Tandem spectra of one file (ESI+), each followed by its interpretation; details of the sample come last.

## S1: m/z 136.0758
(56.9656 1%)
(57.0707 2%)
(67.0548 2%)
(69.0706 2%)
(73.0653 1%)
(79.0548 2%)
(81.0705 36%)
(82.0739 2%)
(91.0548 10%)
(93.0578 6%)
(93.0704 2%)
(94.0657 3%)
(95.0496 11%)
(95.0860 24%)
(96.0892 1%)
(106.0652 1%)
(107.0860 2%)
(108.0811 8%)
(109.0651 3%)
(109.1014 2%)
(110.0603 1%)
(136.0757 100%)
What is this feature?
Ion formula C8H10NO+; adduct and structure open. Observed at 2.2 min.
Peaks: 136.0757 C8H10NO+ (precursor); 109.0651 C7H9O+ (loss of HCN); 108.0811 C7H10N+ (loss of CO); 95.0496 C6H7O+ (loss of C2H3N); 94.0657 C6H8N+ (loss of C2H2O); 93.0704 C7H9+ (loss of HNCO); 93.0578 C6H7N+•; 91.0548 C7H7+ (loss of CH3NO); 81.0705 C6H9+ (loss of C2HNO); 79.0548 C6H7+ (loss of C2H3NO); 69.0706 C5H9+ (loss of C3HNO); 67.0548 C5H7+ (loss of C3H3NO)

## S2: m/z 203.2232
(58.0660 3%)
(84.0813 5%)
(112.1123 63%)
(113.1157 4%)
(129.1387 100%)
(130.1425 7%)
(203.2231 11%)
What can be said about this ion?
Neutral formula C10H26N4 ([M+H]+); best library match Spermine, SMILES NCCCNCCCCNCCCN. Class: Organic nitrogen compounds > Organonitrogen compounds. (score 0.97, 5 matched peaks). Observed at 2.2 min.
Peaks: 203.2231 C10H27N4+ (precursor); 129.1387 C7H17N2+ (loss of C3H10N2); 84.0813 C5H10N+ (loss of C5H17N3); 58.0660 C3H8N+ (loss of C7H19N3)

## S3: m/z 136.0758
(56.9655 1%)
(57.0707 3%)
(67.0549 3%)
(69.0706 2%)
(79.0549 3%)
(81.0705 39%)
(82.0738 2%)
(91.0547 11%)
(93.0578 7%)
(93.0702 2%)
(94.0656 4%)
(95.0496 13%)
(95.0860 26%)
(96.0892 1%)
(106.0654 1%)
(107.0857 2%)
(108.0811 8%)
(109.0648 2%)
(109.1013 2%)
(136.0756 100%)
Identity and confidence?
Ion formula C8H10NO+; adduct and structure open. Observed at 2.3 min.
Peaks: 136.0756 C8H10NO+ (precursor); 109.0648 C7H9O+ (loss of HCN); 108.0811 C7H10N+ (loss of CO); 95.0496 C6H7O+ (loss of C2H3N); 94.0656 C6H8N+ (loss of C2H2O); 93.0702 C7H9+ (loss of HNCO); 93.0578 C6H7N+•; 91.0547 C7H7+ (loss of CH3NO); 81.0705 C6H9+ (loss of C2HNO); 79.0549 C6H7+ (loss of C2H3NO); 69.0706 C5H9+ (loss of C3HNO); 67.0549 C5H7+ (loss of C3H3NO)

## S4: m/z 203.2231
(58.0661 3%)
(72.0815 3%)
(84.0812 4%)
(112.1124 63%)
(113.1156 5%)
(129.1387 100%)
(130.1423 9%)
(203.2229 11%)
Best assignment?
[M+H]+, C10H26N4, NCCCNCCCCNCCCN, Spermine [level 2]. Compound class: Organonitrogen compounds. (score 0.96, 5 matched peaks). Observed at 2.5 min.
Peaks: 203.2229 C10H27N4+ (precursor); 129.1387 C7H17N2+ (loss of C3H10N2); 84.0812 C5H10N+ (loss of C5H17N3); 72.0815 C4H10N+ (loss of C6H17N3); 58.0661 C3H8N+ (loss of C7H19N3)

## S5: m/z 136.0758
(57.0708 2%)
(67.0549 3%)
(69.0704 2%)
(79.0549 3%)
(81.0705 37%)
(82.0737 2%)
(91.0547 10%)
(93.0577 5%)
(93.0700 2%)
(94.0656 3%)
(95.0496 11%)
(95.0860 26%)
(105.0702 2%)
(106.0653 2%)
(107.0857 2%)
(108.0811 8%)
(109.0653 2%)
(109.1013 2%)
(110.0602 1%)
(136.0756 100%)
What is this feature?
Ion formula C8H10NO+; adduct and structure open. Observed at 2.5 min.
Peaks: 136.0756 C8H10NO+ (precursor); 109.0653 C7H9O+ (loss of HCN); 108.0811 C7H10N+ (loss of CO); 106.0653 C7H8N+ (loss of CH2O); 95.0496 C6H7O+ (loss of C2H3N); 94.0656 C6H8N+ (loss of C2H2O); 93.0700 C7H9+ (loss of HNCO); 93.0577 C6H7N+•; 91.0547 C7H7+ (loss of CH3NO); 81.0705 C6H9+ (loss of C2HNO); 79.0549 C6H7+ (loss of C2H3NO); 69.0704 C5H9+ (loss of C3HNO); 67.0549 C5H7+ (loss of C3H3NO)

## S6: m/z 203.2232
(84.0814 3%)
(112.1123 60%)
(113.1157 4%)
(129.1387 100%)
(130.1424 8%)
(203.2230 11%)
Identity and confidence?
C10H26N4, seen as [M+H]+. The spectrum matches Spermine, NCCCNCCCCNCCCN (MSI level 2). Class: Organonitrogen compounds. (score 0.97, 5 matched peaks). Observed at 2.7 min.
Peaks: 203.2230 C10H27N4+ (precursor); 129.1387 C7H17N2+ (loss of C3H10N2); 84.0814 C5H10N+ (loss of C5H17N3)

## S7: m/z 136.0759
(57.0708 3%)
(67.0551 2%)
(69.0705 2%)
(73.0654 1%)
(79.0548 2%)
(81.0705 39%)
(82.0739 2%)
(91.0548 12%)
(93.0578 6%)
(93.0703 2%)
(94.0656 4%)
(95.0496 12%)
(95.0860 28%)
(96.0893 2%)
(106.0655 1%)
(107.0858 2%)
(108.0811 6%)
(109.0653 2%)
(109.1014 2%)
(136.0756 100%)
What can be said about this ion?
Ion formula C8H10NO+; adduct and structure open. Observed at 2.7 min.
Peaks: 136.0756 C8H10NO+ (precursor); 109.0653 C7H9O+ (loss of HCN); 108.0811 C7H10N+ (loss of CO); 95.0496 C6H7O+ (loss of C2H3N); 94.0656 C6H8N+ (loss of C2H2O); 93.0703 C7H9+ (loss of HNCO); 93.0578 C6H7N+•; 91.0548 C7H7+ (loss of CH3NO); 81.0705 C6H9+ (loss of C2HNO); 79.0548 C6H7+ (loss of C2H3NO); 69.0705 C5H9+ (loss of C3HNO); 67.0551 C5H7+ (loss of C3H3NO)

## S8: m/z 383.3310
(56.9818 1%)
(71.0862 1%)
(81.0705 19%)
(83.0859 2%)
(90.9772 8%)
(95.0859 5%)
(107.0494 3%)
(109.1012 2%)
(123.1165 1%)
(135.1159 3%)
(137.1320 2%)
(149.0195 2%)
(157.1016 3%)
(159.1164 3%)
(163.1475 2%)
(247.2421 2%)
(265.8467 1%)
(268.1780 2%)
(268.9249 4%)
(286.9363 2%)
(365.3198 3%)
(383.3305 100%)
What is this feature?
Ion C27H43O+, likely [M+H]+ of C27H42O; structure open. Observed at 2.8 min.
Peaks: 383.3305 C27H43O+ (precursor); 247.2421 C18H31+ (loss of C9H12O); 163.1475 C12H19+; 159.1164 C12H15+; 157.1016 C12H13+; 137.1320 C10H17+; 123.1165 C9H15+; 109.1012 C8H13+; 107.0494 C7H7O+; 95.0859 C7H11+; 83.0859 C6H11+; 81.0705 C6H9+; 71.0862 C5H11+
Possible structures (probability): 3,5-cholestadien-7-one, CC(C)CCCC(C)C1CCC2C3C(=O)C=C4C=CCCC4(C)C3CCC12C as [M+H]+: 0.17; CC(C)CCCC(C)C1CCC2C3C(C=O)=C4C=CCCC4(C)C3CCC12C as [M+H]+: 0.14; 20,22-dihydroxycholesterol, CC(C)CCC(O)C(C)(O)C1CCC2C3CC=C4CC(O)CCC4(C)C3CCC21C as [M+H-2H2O]+: 0.08; 7-Oxocholesterol, CC(C)CCCC(C)C1CCC2C3C(=O)C=C4CC(O)CCC4(C)C3CCC12C as [M+H-H2O]+: 0.05; something else: 0.56

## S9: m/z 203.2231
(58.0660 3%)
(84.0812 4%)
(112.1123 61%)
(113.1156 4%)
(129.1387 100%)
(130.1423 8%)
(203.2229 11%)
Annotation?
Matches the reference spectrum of Spermine. Formula C10H26N4, ion [M+H]+, structure NCCCNCCCCNCCCN. Compound class: Organonitrogen compounds. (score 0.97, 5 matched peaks). Observed at 2.9 min.
Peaks: 203.2229 C10H27N4+ (precursor); 129.1387 C7H17N2+ (loss of C3H10N2); 84.0812 C5H10N+ (loss of C5H17N3); 58.0660 C3H8N+ (loss of C7H19N3)

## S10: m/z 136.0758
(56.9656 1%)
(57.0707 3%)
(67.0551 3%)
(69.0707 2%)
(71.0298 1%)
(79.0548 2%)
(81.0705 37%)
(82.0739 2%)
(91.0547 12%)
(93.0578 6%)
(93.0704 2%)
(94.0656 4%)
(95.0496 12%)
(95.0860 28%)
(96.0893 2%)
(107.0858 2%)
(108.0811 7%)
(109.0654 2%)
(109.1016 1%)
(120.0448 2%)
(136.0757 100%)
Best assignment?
Ion formula C8H10NO+; adduct and structure open. Observed at 2.9 min.
Peaks: 136.0757 C8H10NO+ (precursor); 120.0448 C7H6NO+ (loss of CH4); 109.0654 C7H9O+ (loss of HCN); 108.0811 C7H10N+ (loss of CO); 95.0496 C6H7O+ (loss of C2H3N); 94.0656 C6H8N+ (loss of C2H2O); 93.0704 C7H9+ (loss of HNCO); 93.0578 C6H7N+•; 91.0547 C7H7+ (loss of CH3NO); 81.0705 C6H9+ (loss of C2HNO); 79.0548 C6H7+ (loss of C2H3NO); 69.0707 C5H9+ (loss of C3HNO); 67.0551 C5H7+ (loss of C3H3NO)

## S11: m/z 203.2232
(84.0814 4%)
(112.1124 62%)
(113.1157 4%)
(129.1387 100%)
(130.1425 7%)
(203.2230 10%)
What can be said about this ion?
Spermine, C10H26N4, [M+H]+, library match (level 2). SMILES NCCCNCCCCNCCCN. Belongs to Organonitrogen compounds. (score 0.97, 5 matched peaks). Observed at 3.1 min.
Peaks: 203.2230 C10H27N4+ (precursor); 129.1387 C7H17N2+ (loss of C3H10N2); 84.0814 C5H10N+ (loss of C5H17N3)

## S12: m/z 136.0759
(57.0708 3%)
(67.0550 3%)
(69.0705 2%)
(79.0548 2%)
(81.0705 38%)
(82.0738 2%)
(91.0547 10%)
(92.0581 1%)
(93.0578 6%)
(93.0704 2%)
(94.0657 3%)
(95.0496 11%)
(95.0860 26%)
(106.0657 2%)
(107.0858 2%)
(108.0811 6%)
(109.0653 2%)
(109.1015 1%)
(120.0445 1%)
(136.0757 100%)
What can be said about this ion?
Ion formula C8H10NO+; adduct and structure open. Observed at 3.1 min.
Peaks: 136.0757 C8H10NO+ (precursor); 109.0653 C7H9O+ (loss of HCN); 108.0811 C7H10N+ (loss of CO); 106.0657 C7H8N+ (loss of CH2O); 95.0496 C6H7O+ (loss of C2H3N); 94.0657 C6H8N+ (loss of C2H2O); 93.0704 C7H9+ (loss of HNCO); 93.0578 C6H7N+•; 91.0547 C7H7+ (loss of CH3NO); 81.0705 C6H9+ (loss of C2HNO); 79.0548 C6H7+ (loss of C2H3NO); 69.0705 C5H9+ (loss of C3HNO); 67.0550 C5H7+ (loss of C3H3NO)

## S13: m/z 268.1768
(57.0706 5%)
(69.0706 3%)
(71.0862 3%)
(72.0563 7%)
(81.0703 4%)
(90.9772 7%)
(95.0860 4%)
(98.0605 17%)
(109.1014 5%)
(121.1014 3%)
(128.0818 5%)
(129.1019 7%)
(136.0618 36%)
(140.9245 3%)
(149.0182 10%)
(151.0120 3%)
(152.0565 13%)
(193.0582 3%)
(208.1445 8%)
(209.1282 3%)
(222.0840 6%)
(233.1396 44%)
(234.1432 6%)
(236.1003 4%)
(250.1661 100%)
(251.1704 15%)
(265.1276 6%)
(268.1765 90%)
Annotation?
Ion C12H22N5O2+; neutral C12H21N5O2, RDBE 5; structure open. Observed at 3.2 min.
Peaks: 268.1765 C12H22N5O2+ (precursor); 250.1661 C12H20N5O+ (loss of H2O); 233.1396 C12H17N4O+ (loss of H2O + NH3); 208.1445 C11H18N3O+ (loss of CH4N2O); 152.0565 C5H6N5O+ (loss of C7H16O); 136.0618 C5H6N5+ (loss of C7H16O2); 129.1019 C6H13N2O+ (loss of C6H9N3O); 128.0818 C5H10N3O+ (loss of C7H12N2O); 109.1014 C8H13+ (loss of C4H9N5O2); 98.0605 C5H8NO+ (loss of C7H14N4O); 81.0703 C6H9+ (loss of C6H13N5O2); 57.0706 C4H9+

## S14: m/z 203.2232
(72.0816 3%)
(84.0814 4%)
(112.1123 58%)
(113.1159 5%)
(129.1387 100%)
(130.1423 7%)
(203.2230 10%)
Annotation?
Putatively Spermine (C10H26N4, [M+H]+): NCCCNCCCCNCCCN. Belongs to Organonitrogen compounds. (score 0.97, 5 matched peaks). Observed at 3.3 min.
Peaks: 203.2230 C10H27N4+ (precursor); 129.1387 C7H17N2+ (loss of C3H10N2); 84.0814 C5H10N+ (loss of C5H17N3); 72.0816 C4H10N+ (loss of C6H17N3)

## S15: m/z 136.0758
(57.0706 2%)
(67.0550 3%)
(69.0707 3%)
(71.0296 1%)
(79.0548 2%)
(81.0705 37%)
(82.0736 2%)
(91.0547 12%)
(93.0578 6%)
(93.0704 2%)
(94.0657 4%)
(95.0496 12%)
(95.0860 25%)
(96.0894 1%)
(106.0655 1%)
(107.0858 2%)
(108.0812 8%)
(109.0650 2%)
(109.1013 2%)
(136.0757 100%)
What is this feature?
Ion formula C8H10NO+; adduct and structure open. Observed at 3.3 min.
Peaks: 136.0757 C8H10NO+ (precursor); 109.0650 C7H9O+ (loss of HCN); 108.0812 C7H10N+ (loss of CO); 95.0496 C6H7O+ (loss of C2H3N); 94.0657 C6H8N+ (loss of C2H2O); 93.0704 C7H9+ (loss of HNCO); 93.0578 C6H7N+•; 91.0547 C7H7+ (loss of CH3NO); 81.0705 C6H9+ (loss of C2HNO); 79.0548 C6H7+ (loss of C2H3NO); 69.0707 C5H9+ (loss of C3HNO); 67.0550 C5H7+ (loss of C3H3NO)

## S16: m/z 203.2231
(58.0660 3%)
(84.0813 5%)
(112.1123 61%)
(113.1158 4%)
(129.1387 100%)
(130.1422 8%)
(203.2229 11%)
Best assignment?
Neutral formula C10H26N4 ([M+H]+); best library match Spermine, SMILES C(CCCNCCCN)NCCCN. No standard was run, so an isomer is possible. (Organonitrogen compounds). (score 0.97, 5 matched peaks). Observed at 3.4 min.
Peaks: 203.2229 C10H27N4+ (precursor); 129.1387 C7H17N2+ (loss of C3H10N2); 84.0813 C5H10N+ (loss of C5H17N3); 58.0660 C3H8N+ (loss of C7H19N3)

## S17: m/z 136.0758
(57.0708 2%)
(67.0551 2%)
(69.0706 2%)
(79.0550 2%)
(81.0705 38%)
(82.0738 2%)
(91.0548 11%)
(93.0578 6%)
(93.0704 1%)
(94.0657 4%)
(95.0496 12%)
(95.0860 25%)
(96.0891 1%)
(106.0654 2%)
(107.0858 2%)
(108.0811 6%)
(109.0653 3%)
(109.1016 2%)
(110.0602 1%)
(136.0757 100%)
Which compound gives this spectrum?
Ion formula C8H10NO+; adduct and structure open. Observed at 3.5 min.
Peaks: 136.0757 C8H10NO+ (precursor); 109.0653 C7H9O+ (loss of HCN); 108.0811 C7H10N+ (loss of CO); 106.0654 C7H8N+ (loss of CH2O); 95.0496 C6H7O+ (loss of C2H3N); 94.0657 C6H8N+ (loss of C2H2O); 93.0578 C6H7N+•; 91.0548 C7H7+ (loss of CH3NO); 81.0705 C6H9+ (loss of C2HNO); 79.0550 C6H7+ (loss of C2H3NO); 69.0706 C5H9+ (loss of C3HNO); 67.0551 C5H7+ (loss of C3H3NO)

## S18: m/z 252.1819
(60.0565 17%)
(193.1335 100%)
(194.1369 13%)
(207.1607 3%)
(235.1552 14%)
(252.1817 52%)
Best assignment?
Ion C12H22N5O+, likely [M+H]+ of C12H21N5O; structure open. Observed at 3.6 min.
Peaks: 252.1817 C12H22N5O+ (precursor); 235.1552 C12H19N4O+ (loss of NH3); 193.1335 C11H17N2O+ (loss of CH5N3)
Possible structures for C12H21N5O [M+H]+ (probability): Arglecin, CC(C)Cc1ncc(CCCNC(=N)N)[nH]c1=O: 0.21; CC(C)C1C(=O)C(CCCNC(=N)N)=NC=C1N: 0.08; C=C1NC(CCCN=C(N)N)C(=O)N2CCCC12 (in silico): 0.03; something else: 0.68

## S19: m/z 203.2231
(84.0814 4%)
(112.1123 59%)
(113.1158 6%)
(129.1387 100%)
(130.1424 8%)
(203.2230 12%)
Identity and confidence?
Spermine, C10H26N4, [M+H]+, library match (level 2). SMILES NCCCNCCCCNCCCN Regioisomers cannot be ruled out by MS2. Belongs to Organic nitrogen compounds > Organonitrogen compounds. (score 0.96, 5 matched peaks). Observed at 3.6 min.
Peaks: 203.2230 C10H27N4+ (precursor); 129.1387 C7H17N2+ (loss of C3H10N2); 84.0814 C5H10N+ (loss of C5H17N3)

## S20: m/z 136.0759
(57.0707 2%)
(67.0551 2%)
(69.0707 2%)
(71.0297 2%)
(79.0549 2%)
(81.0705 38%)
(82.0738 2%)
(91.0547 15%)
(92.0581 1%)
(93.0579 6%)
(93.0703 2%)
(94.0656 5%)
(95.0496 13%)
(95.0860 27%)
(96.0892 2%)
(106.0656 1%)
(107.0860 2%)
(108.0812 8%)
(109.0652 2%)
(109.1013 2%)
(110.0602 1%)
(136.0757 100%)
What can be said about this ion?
Ion formula C8H10NO+; adduct and structure open. Observed at 3.7 min.
Peaks: 136.0757 C8H10NO+ (precursor); 109.0652 C7H9O+ (loss of HCN); 108.0812 C7H10N+ (loss of CO); 95.0496 C6H7O+ (loss of C2H3N); 94.0656 C6H8N+ (loss of C2H2O); 93.0703 C7H9+ (loss of HNCO); 93.0579 C6H7N+•; 91.0547 C7H7+ (loss of CH3NO); 81.0705 C6H9+ (loss of C2HNO); 79.0549 C6H7+ (loss of C2H3NO); 69.0707 C5H9+ (loss of C3HNO); 67.0551 C5H7+ (loss of C3H3NO)

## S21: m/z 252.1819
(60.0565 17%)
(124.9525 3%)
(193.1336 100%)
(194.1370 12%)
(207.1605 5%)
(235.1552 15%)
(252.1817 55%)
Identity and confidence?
Ion C12H22N5O+, likely [M+H]+ of C12H21N5O; structure open. Observed at 3.8 min.
Peaks: 252.1817 C12H22N5O+ (precursor); 235.1552 C12H19N4O+ (loss of NH3); 207.1605 C11H19N4+ (loss of CH3NO); 193.1336 C11H17N2O+ (loss of CH5N3)
Possible structures for C12H21N5O [M+H]+ (probability): Arglecin, CC(C)Cc1ncc(CCCNC(=N)N)[nH]c1=O: 0.21; CC(C)C1C(=O)C(CCCNC(=N)N)=NC=C1N: 0.08; C=C1NC(CCCN=C(N)N)C(=O)N2CCCC12 (in silico): 0.03; something else: 0.68

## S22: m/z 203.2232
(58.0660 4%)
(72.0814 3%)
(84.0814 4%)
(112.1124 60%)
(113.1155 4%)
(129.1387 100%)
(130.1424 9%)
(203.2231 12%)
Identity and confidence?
C10H26N4, seen as [M+H]+. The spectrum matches Spermine, NCCCNCCCCNCCCN (MSI level 2). Class: Organic nitrogen compounds / Organonitrogen compounds. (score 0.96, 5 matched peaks). Observed at 3.8 min.
Peaks: 203.2231 C10H27N4+ (precursor); 129.1387 C7H17N2+ (loss of C3H10N2); 84.0814 C5H10N+ (loss of C5H17N3); 72.0814 C4H10N+ (loss of C6H17N3); 58.0660 C3H8N+ (loss of C7H19N3)

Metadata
Organism or sample type: Streptomyces nojiriensis
Mass spectrometer: Q Exactive HF
Study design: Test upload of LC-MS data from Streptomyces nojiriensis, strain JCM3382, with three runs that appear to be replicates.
Strain: JCM3382
Project: Test upload 20210730 test Data set
Repository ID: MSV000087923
